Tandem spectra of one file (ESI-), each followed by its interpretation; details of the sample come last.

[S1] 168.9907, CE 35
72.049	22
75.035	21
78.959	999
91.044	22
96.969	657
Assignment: Ion C3H6O6P-, likely [M-H]- of C3H7O6P; structure open. It comes off at 6.3 min.
Structure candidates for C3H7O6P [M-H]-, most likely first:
Dihydroxyacetone phosphate, O=C(CO)COP(=O)(O)O (45%)
Glyceraldehyde 3-phosphate, O=CC(O)COP(=O)(O)O (22%)
2-phosphonooxypropanoic acid, CC(OP(=O)(O)O)C(=O)O (4%)
other (29%)
Annotated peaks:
m/z 78.959 O3P- loss of C3H6O3
m/z 96.969 H2O4P- loss of C3H4O2

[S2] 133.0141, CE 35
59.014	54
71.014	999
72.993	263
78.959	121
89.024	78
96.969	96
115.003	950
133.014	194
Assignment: Ion formula C4H5O5-; adduct and structure open. It comes off at 6.4 min.
Annotated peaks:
m/z 59.014 C2H3O2- loss of C2H2O3
m/z 71.014 C3H3O2- loss of CH2O3
m/z 72.993 C2HO3- loss of C2H4O2
m/z 89.024 C3H5O3- loss of CO2
m/z 115.003 C4H3O4- loss of H2O
m/z 133.014 C4H5O5- (precursor)

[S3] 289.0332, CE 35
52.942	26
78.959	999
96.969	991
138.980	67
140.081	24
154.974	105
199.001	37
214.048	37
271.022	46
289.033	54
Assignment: Ion C7H14O10P-, likely [M-H]- of C7H15O10P; structure open. It comes off at 6.4 min.
Structure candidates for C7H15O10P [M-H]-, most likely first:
Sedoheptulose 7-phosphate, O=C(CO)C(O)C(O)C(O)C(O)COP(=O)(O)O (49%)
O=P(O)(O)OCC1OC(O)(CO)C(O)C(O)C1O (4%)
other (47%)
Annotated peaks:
m/z 78.959 O3P-
m/z 96.969 H2O4P-
m/z 138.980 C2H4O5P-
m/z 154.974 C2H4O6P-
m/z 271.022 C7H12O9P- loss of H2O
m/z 289.033 C7H14O10P- (precursor)

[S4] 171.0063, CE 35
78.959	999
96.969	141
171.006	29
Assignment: Ion formula C3H8O6P-; adduct and structure open. It comes off at 6.3 min.
Annotated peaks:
m/z 78.959 O3P- loss of C3H8O3
m/z 96.969 H2O4P- loss of C3H6O2
m/z 171.006 C3H8O6P- (precursor)

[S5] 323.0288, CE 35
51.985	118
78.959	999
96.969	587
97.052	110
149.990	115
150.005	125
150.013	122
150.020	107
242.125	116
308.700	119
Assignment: Ion C9H12N2O9P-, likely [M-H]- of C9H13N2O9P; structure open. It comes off at 6.3 min.
Structure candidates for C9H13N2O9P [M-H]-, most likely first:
Uridine monophosphate, O=c1nc(O)ccn1C1OC(COP(=O)(O)O)C(O)C1O (44%)
pseudouridine 5'-phosphate, O=c1[nH]cc(C2OC(COP(=O)(O)O)C(O)C2O)c(=O)[nH]1 (7%)
other (49%)
Annotated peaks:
m/z 78.959 O3P-
m/z 96.969 H2O4P-
m/z 150.005 C3H4NO6-
m/z 150.020 C7H4NO3-

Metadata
Species: Vibrio cholerae
Instrument: Thermo Fusion Orbitrap
This injection: material: bacterial cells; method: hilic neg; strain: N16961 background
Study: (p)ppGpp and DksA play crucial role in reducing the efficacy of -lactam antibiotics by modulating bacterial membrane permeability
